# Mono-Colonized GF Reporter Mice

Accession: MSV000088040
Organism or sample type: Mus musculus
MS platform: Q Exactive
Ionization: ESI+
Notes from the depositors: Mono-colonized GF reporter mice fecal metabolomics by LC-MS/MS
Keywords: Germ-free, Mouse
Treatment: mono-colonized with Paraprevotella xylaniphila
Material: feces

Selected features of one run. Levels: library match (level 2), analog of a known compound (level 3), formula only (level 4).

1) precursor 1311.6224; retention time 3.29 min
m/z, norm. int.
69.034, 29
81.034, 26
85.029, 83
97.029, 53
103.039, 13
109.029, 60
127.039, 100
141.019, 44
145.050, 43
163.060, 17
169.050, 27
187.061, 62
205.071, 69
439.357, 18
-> The ion is C61H99O30+.

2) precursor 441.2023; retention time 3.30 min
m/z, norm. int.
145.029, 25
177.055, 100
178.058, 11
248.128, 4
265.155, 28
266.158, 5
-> Neutral formula C24H28N2O6 ([M+H]+); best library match Diferuloyl putrescine, SMILES COc1cc(C=CC(=O)NCCCCNC(=O)C=Cc2ccc(O)c(OC)c2)ccc1O. Compound class: Benzenoids / Phenols.

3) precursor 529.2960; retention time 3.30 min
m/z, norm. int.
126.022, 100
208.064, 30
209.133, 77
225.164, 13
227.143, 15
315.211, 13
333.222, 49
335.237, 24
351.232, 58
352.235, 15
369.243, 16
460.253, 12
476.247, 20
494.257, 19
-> C26H45N2O7S+; most likely C26H41NO7S as [M+NH4]+. No structure assigned. Likely class: Steroids and steroid derivatives.

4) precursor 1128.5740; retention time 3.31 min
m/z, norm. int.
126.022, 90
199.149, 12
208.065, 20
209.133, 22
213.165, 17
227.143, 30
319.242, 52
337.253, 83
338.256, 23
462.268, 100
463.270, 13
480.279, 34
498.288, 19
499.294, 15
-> Unassigned.

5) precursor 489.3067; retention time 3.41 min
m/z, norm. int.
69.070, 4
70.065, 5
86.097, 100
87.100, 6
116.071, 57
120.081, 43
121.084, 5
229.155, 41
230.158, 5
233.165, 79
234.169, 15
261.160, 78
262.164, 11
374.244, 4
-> C26H41N4O5+; most likely C26H40N4O5 as [M+H]+. No structure assigned. Likely class: Polypeptides.
Chance of each structure for C26H40N4O5 [M+H]+: CCC(C)C(N)C(=O)NC(Cc1ccccc1)C(=O)NC(C(=O)N1CCCC1C(=O)O)C(C)CC (in silico) (9%); CCC(C)C(N)C(=O)NC(Cc1ccccc1)C(=O)NC(CC(C)C)C(=O)N1CCCC1C(=O)O (in silico) (3%); CCC(C)C(NC(=O)C(Cc1ccccc1)NC(=O)C(N)CC(C)C)C(=O)N1CCCC1C(=O)O (in silico) (3%); other (85%)

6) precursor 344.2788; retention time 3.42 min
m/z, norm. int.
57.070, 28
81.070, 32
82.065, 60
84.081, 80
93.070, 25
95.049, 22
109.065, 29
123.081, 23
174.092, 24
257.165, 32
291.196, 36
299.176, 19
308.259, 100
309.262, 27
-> The ion is C19H38NO4+.

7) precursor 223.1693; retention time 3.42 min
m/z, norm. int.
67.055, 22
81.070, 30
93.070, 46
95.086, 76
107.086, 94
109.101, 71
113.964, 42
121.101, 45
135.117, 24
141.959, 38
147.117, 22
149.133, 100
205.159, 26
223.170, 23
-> The ion is C14H23O2+.

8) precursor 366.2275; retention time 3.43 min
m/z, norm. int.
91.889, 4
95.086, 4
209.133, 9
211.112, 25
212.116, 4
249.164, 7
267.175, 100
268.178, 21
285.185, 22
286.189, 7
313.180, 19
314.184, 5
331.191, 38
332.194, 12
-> C20H32NO5+; most likely C20H28O5 as [M+NH4]+. No structure assigned. Likely class: Prenol lipids.
